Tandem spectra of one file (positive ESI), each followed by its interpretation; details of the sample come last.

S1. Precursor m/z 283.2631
> 50 %: [247.242 [C18H31+] 149.133 [C11H17+] 135.117 [C10H15+] 121.102 [C9H13+] 107.086 [C8H11+] 97.102 [C7H13+] 95.086 [C7H11+] 85.102 [C6H13+] 83.086 [C6H11+] 81.071 [C6H9+]]
Assignment: Ion formula C18H35O2+; adduct and structure open. Confidence 1.00. Retention 9.8 min.

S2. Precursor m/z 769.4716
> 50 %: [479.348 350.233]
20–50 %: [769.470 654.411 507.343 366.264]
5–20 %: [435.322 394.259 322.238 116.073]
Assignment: No confident match or formula. Retention 9.6 min.

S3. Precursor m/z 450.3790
> 50 %: [109.102 [C8H13+] 97.102 [C7H13+] 95.086 [C7H11+] 81.071 [C6H9+]]
20–50 %: [267.268 249.258 123.117 [C9H15+] 111.117 [C8H15+] 83.086 [C6H11+] 75.045 [C3H7O2+]]
Assignment: Ion C24H52NO6+, likely [M+NH4]+ of C24H48O6; structure open. Confidence 0.94. Retention 9.8 min.

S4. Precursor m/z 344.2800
> 50 %: [76.040 [C2H6NO2+]]
20–50 %: [326.269 [C19H36NO3+]]
5–20 %: [233.226 [C17H29+] 149.133 [C11H17+] 135.117 [C10H15+] 121.101 [C9H13+] 97.102 [C7H13+] 95.086 [C7H11+] 83.086 [C6H11+] 81.071 [C6H9+]]
Assignment: Ion formula C19H38NO4+; adduct and structure open. Confidence 1.00. Retention 9.6 min.

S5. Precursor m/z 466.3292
> 50 %: [294.316 [C20H40N+]]
20–50 %: [466.331 [C23H49NO6P+ (precursor)] 448.319 [C23H47NO5P+] 312.326 [C20H42NO+]]
5–20 %: [392.292 [C20H43NO4P+] 155.011 [C3H8O5P+] 84.081 [C5H10N+]]
≤ 5 %: [98.985]
Assignment: Ion C23H49NO6P+, likely [M+H]+ of C23H48NO6P; structure open. Confidence 0.97. Retention 9.8 min.

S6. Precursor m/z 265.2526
> 50 %: [265.253 [C18H33O+ (precursor)] 247.242 [C18H31+]]
20–50 %: [149.133 [C11H17+] 135.117 [C10H15+] 121.102 [C9H13+] 109.102 [C8H13+] 97.102 [C7H13+] 95.086 [C7H11+] 83.086 [C6H11+] 81.071 [C6H9+]]
Assignment: Ion formula C18H33O+; adduct and structure open. Confidence 1.00. Retention 9.8 min.

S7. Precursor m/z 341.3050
> 50 %: [109.102 [C8H13+] 97.102 [C7H13+] 95.086 [C7H11+] 81.071 [C6H9+]]
20–50 %: [267.268 [C18H35O+] 123.117 [C9H15+] 111.117 [C8H15+] 83.086 [C6H11+]]
5–20 %: [137.133 [C10H17+] 75.045 [C3H7O2+]]
Assignment: Ion formula C21H41O3+; adduct and structure open. Confidence 1.00. Retention 9.8 min.

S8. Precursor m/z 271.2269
> 50 %: [109.102 [C8H13+] 95.086 [C7H11+] 81.071 [C6H9+]]
20–50 %: [235.206 [C16H27O+] 217.195 [C16H25+] 207.211 123.117 [C9H15+] 97.102 [C7H13+] 83.086 [C6H11+]]
5–20 %: [137.133 [C10H17+]]
Assignment: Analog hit: 12-Hydroxy lauric acid | O=C(O)CCCCCCCCCCCO | [M+H]+ | delta +54.0470 | +C4H6. Ion C16H31O3+, neutral C16H30O3. The scaffold is a hypothesis. Retention 9.6 min.

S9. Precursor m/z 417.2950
> 50 %: [165.091 [C10H13O2+]]
20–50 %: [417.296 [C21H41N2O6+ (precursor)] 399.288 [C21H39N2O5+] 123.044 [C7H7O2+]]
5–20 %: [205.122 [C13H17O2+] 177.091 [C11H13O2+] 149.096 [C10H13O+] 109.102 [C8H13+] 95.086 [C7H11+] 81.071 [C6H9+]]
Assignment: C21H41N2O6+ fits the precursor and fragments; [M+H]+ of C21H40N2O6. Structure not assigned. Retention 9.8 min.

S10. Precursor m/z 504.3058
> 50 %: [461.264 [C21H43NaO7P+]]
20–50 %: [504.300 443.253 [C21H41NaO6P+] 341.305 [C21H41O3+]]
5–20 %: [195.003 [C3H9NaO6P+] 120.966]
≤ 5 %: [381.298 [C21H42NaO4+] 176.992 [C3H7NaO5P+] 145.998 [C2H6NNaO3P+] 81.070]
Assignment: Lipid LPE 18:0 (C23H48NO7P, [M+Na]+), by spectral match. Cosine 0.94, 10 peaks. Retention 9.7 min.

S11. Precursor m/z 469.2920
> 50 %: [155.010 [C3H8O5P+]]
20–50 %: [98.985 [H4O4P+]]
5–20 %: [229.047 [C6H14O7P+] 173.021 [C3H10O6P+] 97.102 [C7H13+] 83.086 [C6H11+]]
≤ 5 %: [111.117 95.086 85.102 81.071]
Assignment: [M+H]+ of LPG O-16:1, C22H45O8P. Confidence 0.92. Retention 9.7 min.

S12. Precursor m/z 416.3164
> 50 %: [357.279 [C24H37O2+]]
20–50 %: [339.268 [C24H35O+] 161.132 [C12H17+] 147.117 [C11H15+] 135.117 [C10H15+]]
5–20 %: [321.258 [C24H33+] 175.148 [C13H19+] 149.133 [C11H17+] 121.101 [C9H13+] 95.086 [C7H11+]]
Assignment: Ion formula C26H42NO3+; adduct and structure open. Likely class: Steroids and steroid derivatives. Confidence 0.96. Retention 9.7 min.

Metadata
Organism: Mus musculus
Mass spectrometer: Q Exactive
Study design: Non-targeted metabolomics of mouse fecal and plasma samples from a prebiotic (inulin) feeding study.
Preparation in this study: Extraction with Phree phospholipid removal kit; LC-MS/MS on Q Exactive.
Sample: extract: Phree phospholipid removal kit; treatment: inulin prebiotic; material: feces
Title: Plasma and Fecal Samples
Repository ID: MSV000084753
